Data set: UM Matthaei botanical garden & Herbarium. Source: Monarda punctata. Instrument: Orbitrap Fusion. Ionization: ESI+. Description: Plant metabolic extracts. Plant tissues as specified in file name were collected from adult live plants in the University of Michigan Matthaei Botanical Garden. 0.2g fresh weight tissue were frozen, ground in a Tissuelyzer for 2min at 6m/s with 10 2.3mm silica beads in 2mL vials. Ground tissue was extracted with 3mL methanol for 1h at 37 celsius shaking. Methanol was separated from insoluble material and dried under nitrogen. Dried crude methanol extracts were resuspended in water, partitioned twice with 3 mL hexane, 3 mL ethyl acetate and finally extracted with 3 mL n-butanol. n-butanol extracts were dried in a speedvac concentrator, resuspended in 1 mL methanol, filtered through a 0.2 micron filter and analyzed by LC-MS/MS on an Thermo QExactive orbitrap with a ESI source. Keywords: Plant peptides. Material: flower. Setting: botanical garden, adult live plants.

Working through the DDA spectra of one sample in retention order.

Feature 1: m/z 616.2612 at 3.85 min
167.070 307 C9H11O3+
173.060 234 C11H9O2+
205.086 999 C12H13O3+
217.086 214 C13H13O3+
235.096 240 C13H15O4+
265.107 293 C14H17O5+
330.109 223 C18H18O6+•
333.909 131
383.150 386
401.159 224
Best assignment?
C28H42NO14+; most likely C28H38O14 as [M+NH4]+. No structure assigned. Likely class: Lignan glycosides. Confidence 0.94.

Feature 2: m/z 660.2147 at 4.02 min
151.039 999 C8H7O3+
169.050 260 C8H9O4+
181.050 44 C9H9O4+
295.081 156 C14H15O7+
313.092 188 C14H17O8+
333.858 67
333.898 92
421.408 40
What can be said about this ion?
C28H38NO17+; most likely C28H34O17 as [M+NH4]+. No structure assigned. Likely class: Tannins. Confidence 0.98.
Ranked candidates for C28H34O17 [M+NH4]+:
Brartemicin, Cc1cc(O)cc(O)c1C(=O)OCC1OC(OC2OC(COC(=O)c3c(C)cc(O)cc3O)C(O)C(O)C2O)C(O)C(O)C1O: 0.24
COc1cc(C(=O)OCC2OC(OC3OC(COC(=O)c4ccc(O)c(OC)c4)C(O)C(O)C3O)C(O)C(O)C2O)ccc1O (in silico): 0.09
COc1ccc(C(=O)OCC2OC(OC3OC(COC(=O)c4ccc(OC)cc4O)C(O)C(O)C3O)C(O)C(O)C2O)c(O)c1: 0.05
none of these: 0.62

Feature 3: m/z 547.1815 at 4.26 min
185.042 65 C6H10NaO5+
189.052 99 C9H10NaO3+
190.060 42 C9H11NaO3+•
333.852 30
352.113 226 C15H21NaO8+•
355.118 17 C20H19O6+ (C5H13NaO6 lost)
385.126 151 C19H22NaO7+ (C6H10O5 lost)
517.169 70 C24H30NaO11+ (CH2O lost)
529.169 16 C25H30NaO11+ (H2O lost)
547.179 999 C25H32NaO12+ (precursor)
Which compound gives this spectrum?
C25H32NaO12+; most likely C25H32O12 as [M+Na]+. No structure assigned. Confidence 0.98.
Ranked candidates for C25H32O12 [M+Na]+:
COc1cc(C(=O)C(CO)Oc2ccc(CCCO)cc2OC2OC(CO)C(O)C(O)C2O)ccc1O (in silico): 0.17
none of these: 0.83

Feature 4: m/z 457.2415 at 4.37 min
203.053 475 C6H12NaO6+
207.135 39 C11H20NaO2+
277.178 415 C15H26NaO3+ (C6H12O6 lost)
279.193 58 C15H28NaO3+ (C6H10O6 lost)
413.180 63 C18H30NaO9+ (C3H8 lost)
439.160 24
457.242 999 C21H38NaO9+ (precursor)
What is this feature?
C21H38NaO9+; most likely C21H38O9 as [M+Na]+. No structure assigned. Confidence 0.99.

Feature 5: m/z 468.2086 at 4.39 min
81.071 222 C6H9+
85.029 876 C4H5O2+
97.029 264 C5H5O2+
105.019 361 C3H5O4+
109.029 320 C6H5O2+
127.039 999 C6H7O3+
145.050 727 C6H9O4+
159.029 229 C6H7O5+
231.050 601 C9H11O7+
249.062 352 C9H13O8+
What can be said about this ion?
C19H34NO12+; most likely C19H30O12 as [M+NH4]+. No structure assigned. Confidence 0.93.

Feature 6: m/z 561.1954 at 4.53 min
83.011 19 C2H4NaO2+
89.936 16
185.042 45 C6H10NaO5+
201.038 140 C6H10NaO6+
201.053 32 C10H10NaO3+
233.833 20
380.110 26
381.131 32 C20H22NaO6+ (C6H12O6 lost)
561.195 999 C26H34NaO12+ (precursor)
Best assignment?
C26H34NaO12+; most likely C26H34O12 as [M+Na]+. No structure assigned. Confidence 0.96.

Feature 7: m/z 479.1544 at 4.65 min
161.060 432 C10H9O2+
259.061 67 C14H11O5+
275.056 42 C14H11O6+
285.040 121 C15H9O6+ (C8H18O5 lost)
285.076 67 C16H13O5+ (C7H14O6 lost)
303.050 541 C15H11O7+ (C8H16O4 lost)
317.102 999 C17H17O6+ (C6H10O5 lost)
438.146 87
What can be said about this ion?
Ion formula C23H27O11+; adduct and structure open. Confidence 0.94.

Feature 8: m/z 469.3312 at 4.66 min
173.133 360 C13H17+
187.148 776 C14H19+
199.148 500 C15H19+
201.164 743 C15H21+
205.159 471 C14H21O+
219.174 430 C15H23O+
405.315 999 C29H41O+ (CH2O2 + H2O lost)
423.328 438
451.321 384 C30H43O3+ (H2O lost)
469.332 643 C30H45O4+ (precursor)
Best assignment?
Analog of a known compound (C=C(C)C1CCC2(C(=O)O)CCC3(C)C(CCC4C5(C)CCC(=O)C(C)(C)C5C(O)CC43C)C12); mass difference -2.0157, -H2. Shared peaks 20, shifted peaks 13. Likely C30H44O4, observed as [M+H]+. Treat the relationship as a lead only.

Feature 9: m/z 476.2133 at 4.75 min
73.029 411 C3H5O2+
85.029 522 C4H5O2+
97.029 276 C5H5O2+
115.039 328 C5H7O3+
127.039 304 C6H7O3+
133.050 422 C5H9O4+
137.060 123 C8H9O2+
145.050 473 C6H9O4+
165.091 999 C10H13O2+
333.848 86
Which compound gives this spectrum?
C21H34NO11+; most likely C21H30O11 as [M+NH4]+. No structure assigned. Likely class: Organooxygen compounds. Confidence 0.97.
Ranked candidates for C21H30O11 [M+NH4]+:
Gein, C=CCc1ccc(OC2OC(COC3OCC(O)C(O)C3O)C(O)C(O)C2O)c(OC)c1: 0.44
none of these: 0.56

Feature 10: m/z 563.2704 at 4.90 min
85.065 186 C5H9O+
121.101 196 C9H13+
185.133 113 C14H17+
203.143 418 C14H19O+
221.154 512 C14H21O2+
231.138 369 C15H19O2+
249.149 999 C15H21O3+
267.159 204 C15H23O4+
393.191 446
411.202 369 C21H31O8+ (C5H12O5 lost)
Which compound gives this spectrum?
C26H43O13+; most likely C26H42O13 as [M+H]+. No structure assigned. Confidence 0.91.

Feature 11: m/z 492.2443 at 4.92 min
69.034 42 C4H5O+
85.029 945 C4H5O2+
91.040 81 C3H7O3+
97.029 210 C5H5O2+
109.029 72 C6H5O2+
109.065 134 C7H9O+
127.039 447 C6H7O3+
145.050 999 C6H9O4+
151.112 320 C10H15O+
163.060 264 C6H11O5+
Best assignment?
C22H38NO11+; most likely C22H34O11 as [M+NH4]+. No structure assigned. Confidence 1.00.

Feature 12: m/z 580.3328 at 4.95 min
60.045 400 C2H6NO+
85.029 100 C4H5O2+
127.039 92 C6H7O3+
136.062 91
268.106 75
278.248 93 C18H32NO+
296.259 255 C18H34NO2+
314.269 547 C18H36NO3+
332.280 999 C18H38NO4+
580.332 823 C27H50NO12+ (precursor)
What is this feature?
Ion formula C27H50NO12+; adduct and structure open. Likely class: Fatty Acyls. Confidence 0.98.
